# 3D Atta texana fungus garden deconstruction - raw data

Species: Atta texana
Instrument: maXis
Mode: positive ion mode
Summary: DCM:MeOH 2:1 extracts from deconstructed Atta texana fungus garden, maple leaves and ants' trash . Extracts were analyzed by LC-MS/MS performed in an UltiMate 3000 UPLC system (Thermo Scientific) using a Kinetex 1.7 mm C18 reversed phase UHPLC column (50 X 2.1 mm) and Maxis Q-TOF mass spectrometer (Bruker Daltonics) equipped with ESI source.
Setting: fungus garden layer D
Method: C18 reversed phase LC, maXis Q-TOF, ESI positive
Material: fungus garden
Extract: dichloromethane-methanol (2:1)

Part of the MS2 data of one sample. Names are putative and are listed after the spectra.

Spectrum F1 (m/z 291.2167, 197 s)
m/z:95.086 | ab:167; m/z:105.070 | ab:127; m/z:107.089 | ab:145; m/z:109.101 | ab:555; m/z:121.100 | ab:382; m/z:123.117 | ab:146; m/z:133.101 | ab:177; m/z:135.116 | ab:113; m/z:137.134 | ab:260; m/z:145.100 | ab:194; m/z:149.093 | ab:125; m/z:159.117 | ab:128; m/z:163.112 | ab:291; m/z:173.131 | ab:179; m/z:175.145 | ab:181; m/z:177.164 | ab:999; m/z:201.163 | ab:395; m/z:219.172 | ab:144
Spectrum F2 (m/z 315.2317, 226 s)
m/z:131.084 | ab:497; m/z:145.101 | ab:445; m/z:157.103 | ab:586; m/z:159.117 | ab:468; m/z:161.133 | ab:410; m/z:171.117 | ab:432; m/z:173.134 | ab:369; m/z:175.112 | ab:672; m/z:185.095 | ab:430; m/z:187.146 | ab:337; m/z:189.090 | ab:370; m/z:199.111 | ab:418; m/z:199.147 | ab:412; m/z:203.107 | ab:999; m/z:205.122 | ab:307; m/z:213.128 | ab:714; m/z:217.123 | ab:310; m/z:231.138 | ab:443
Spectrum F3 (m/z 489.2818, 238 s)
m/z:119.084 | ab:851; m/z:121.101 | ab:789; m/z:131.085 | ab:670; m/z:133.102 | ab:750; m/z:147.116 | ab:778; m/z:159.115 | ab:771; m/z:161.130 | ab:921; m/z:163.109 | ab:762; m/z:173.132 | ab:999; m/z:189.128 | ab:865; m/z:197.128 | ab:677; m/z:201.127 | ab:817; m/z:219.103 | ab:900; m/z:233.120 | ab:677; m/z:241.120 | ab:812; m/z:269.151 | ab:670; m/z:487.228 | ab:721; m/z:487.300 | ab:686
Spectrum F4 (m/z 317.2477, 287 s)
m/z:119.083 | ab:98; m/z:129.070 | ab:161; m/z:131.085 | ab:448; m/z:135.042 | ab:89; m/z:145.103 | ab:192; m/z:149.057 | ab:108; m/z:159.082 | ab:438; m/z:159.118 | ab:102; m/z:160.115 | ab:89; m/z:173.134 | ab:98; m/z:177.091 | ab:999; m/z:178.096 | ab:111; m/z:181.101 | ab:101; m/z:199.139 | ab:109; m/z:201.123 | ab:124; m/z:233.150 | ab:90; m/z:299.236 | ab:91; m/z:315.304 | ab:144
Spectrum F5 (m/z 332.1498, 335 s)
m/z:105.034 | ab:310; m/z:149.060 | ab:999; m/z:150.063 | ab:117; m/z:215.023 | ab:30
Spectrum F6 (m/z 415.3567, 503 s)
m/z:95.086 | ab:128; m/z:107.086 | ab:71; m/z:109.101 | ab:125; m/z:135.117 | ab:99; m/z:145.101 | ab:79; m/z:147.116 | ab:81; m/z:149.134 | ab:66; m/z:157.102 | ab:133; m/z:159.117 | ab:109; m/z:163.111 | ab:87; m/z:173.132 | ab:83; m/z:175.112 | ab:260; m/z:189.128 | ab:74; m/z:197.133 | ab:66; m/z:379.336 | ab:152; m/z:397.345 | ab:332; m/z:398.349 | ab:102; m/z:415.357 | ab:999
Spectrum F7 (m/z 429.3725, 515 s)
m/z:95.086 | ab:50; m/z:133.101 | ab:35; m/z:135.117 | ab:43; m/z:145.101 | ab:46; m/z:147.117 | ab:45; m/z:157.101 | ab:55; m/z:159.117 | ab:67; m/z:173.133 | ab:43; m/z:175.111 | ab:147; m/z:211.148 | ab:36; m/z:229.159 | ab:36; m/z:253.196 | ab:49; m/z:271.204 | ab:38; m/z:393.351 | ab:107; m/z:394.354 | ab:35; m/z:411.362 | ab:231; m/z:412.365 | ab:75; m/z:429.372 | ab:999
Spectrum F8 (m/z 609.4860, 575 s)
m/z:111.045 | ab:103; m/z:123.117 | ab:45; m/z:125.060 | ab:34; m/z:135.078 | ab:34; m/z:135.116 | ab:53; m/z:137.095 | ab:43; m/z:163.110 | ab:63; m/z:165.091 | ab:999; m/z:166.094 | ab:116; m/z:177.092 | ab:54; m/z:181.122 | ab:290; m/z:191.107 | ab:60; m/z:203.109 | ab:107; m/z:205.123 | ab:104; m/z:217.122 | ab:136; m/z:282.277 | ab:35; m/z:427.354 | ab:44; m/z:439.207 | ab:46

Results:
F1 (291.2167): Likely formula C15H30O5 ([M+H]+, ion C15H31O5+).
Peak formulas, by exact mass: 201.163: C15H21+ (loss of H10O5) | 177.164: C13H21+ | 173.131: C13H17+ | 159.117: C12H15+ | 133.101: C10H13+ | 123.117: C9H15+ | 121.100: C9H13+ | 109.101: C8H13+ | 105.070: C8H9+ | 95.086: C7H11+
F2 (315.2317): Composition C21H31O2+; not identified further.
Peak formulas, by exact mass: 231.138: C15H19O2+ (loss of C6H12) | 217.123: C14H17O2+ (loss of C7H14) | 213.128: C15H17O+ | 205.122: C13H17O2+ | 203.107: C13H15O2+ | 199.111: C14H15O+ | 189.090: C12H13O2+ | 185.095: C13H13O+ | 175.112: C12H15O+ | 171.117: C13H15+ | 161.133: C12H17+ | 159.117: C12H15+ | 145.101: C11H13+
F3 (489.2818): Composition C26H42NaO7+; not identified further.
Peak formulas, by exact mass: 269.151: C16H22NaO2+ | 241.120: C14H18NaO2+ | 201.127: C14H17O+ | 189.128: C13H17O+ | 173.132: C13H17+ | 163.109: C9H16NaO+ | 147.116: C11H15+ | 133.102: C10H13+ | 131.085: C10H11+ | 121.101: C9H13+
Structure candidates for C26H42O7 [M+Na]+, most likely first: Virescenoside Q, C=CC1(C)CCC2C(=CCC3C(C)(COC4OC(CO)C(O)C(O)C4O)C(O)CCC23C)C1 (20%) | something else (80%)
F4 (317.2477): Composition C21H33O2+; not identified further. Estimated probability 0.99.
Peak formulas, by exact mass: 299.236: C21H31O+ (loss of H2O) | 177.091: C11H13O2+ | 131.085: C10H11+ | 129.070: C10H9+
Structure candidates for C21H32O2 [M+H]+, most likely first: Norboletone, CCC1(O)CCC2C3CCC4=CC(=O)CCC4C3CCC21CC (24%) | something else (76%)
F5 (332.1498): Diethylene glycol dibenzoate, O=C(OCCOCCOC(=O)c1ccccc1)c1ccccc1; C18H18O5, [M+NH4]+. No standard was run. Likely class: Benzene and substituted derivatives. Estimated probability 0.97.
Peak formulas, by exact mass: 149.060: C9H9O2+ (*CCOC(=O)c1ccccc1) | 105.034: C7H5O+ benzoyl
Structure candidates for C18H18O5 [M+NH4]+, most likely first: Diethylene glycol dibenzoate, O=C(OCCOCCOC(=O)c1ccccc1)c1ccccc1 (97%) | something else (3%)
F6 (415.3567): Likely formula C28H46O2 ([M+H]+, ion C28H47O2+). Estimated probability 0.84.
Peak formulas, by exact mass: 415.357: C28H47O2+ (precursor) | 397.345: C28H45O+ (loss of H2O) | 379.336: C28H43+ (loss of 2 H2O) | 197.133: C15H17+ | 189.128: C13H17O+ | 175.112: C12H15O+ | 173.132: C13H17+ | 163.111: C11H15O+ | 159.117: C12H15+ | 157.102: C12H13+ | 147.116: C11H15+ | 145.101: C11H13+ | 135.117: C10H15+ | 109.101: C8H13+ | 107.086: C8H11+ | 95.086: C7H11+
Structure candidates for C28H46O2 [M+H]+, most likely first: CC(C)C(C)CCC(C)C1CCC2C3C(C=O)=C4CC(O)CCC4(C)C3CCC12C (17%) | 7-Ketocampesterol, CC(C)C(C)CCC(C)C1CCC2C3C(=O)C=C4CC(O)CCC4(C)C3CCC12C (12%) | CCC(CCCC1CCC2C3C(=O)C=C4CC(O)CCC4(C)C3CCC12C)C(C)C (3%) | something else (68%)
F7 (429.3725): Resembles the [M+H]+ spectrum of 7-Oxocholesterol (CC(C)CCCC(C)C1CCC2C3C(=O)C=C4CC(O)CCC4(C)C3CCC12C, m/z 401.3414); the precursor differs by +C2H4. Ion C29H49O2+, neutral C29H48O2. The scaffold is a hypothesis.
Peak formulas, by exact mass: 429.372: C29H49O2+ (precursor) | 411.362: C29H47O+ (loss of H2O) | 393.351: C29H45+ (loss of 2 H2O) | 271.204: C19H27O+ | 229.159: C16H21O+ | 211.148: C16H19+ | 175.111: C12H15O+ | 173.133: C13H17+ | 159.117: C12H15+ | 157.101: C12H13+ | 147.117: C11H15+ | 145.101: C11H13+ | 135.117: C10H15+ | 133.101: C10H13+ | 95.086: C7H11+
F8 (609.4860): Composition C40H65O4+; not identified further. Estimated probability 0.92.
Peak formulas, by exact mass: 427.354: C29H47O2+ | 217.122: C14H17O2+ | 205.123: C13H17O2+ | 191.107: C12H15O2+ | 181.122: C11H17O2+ | 177.092: C11H13O2+ | 165.091: C10H13O2+ | 137.095: C9H13O+ | 135.116: C10H15+ | 123.117: C9H15+
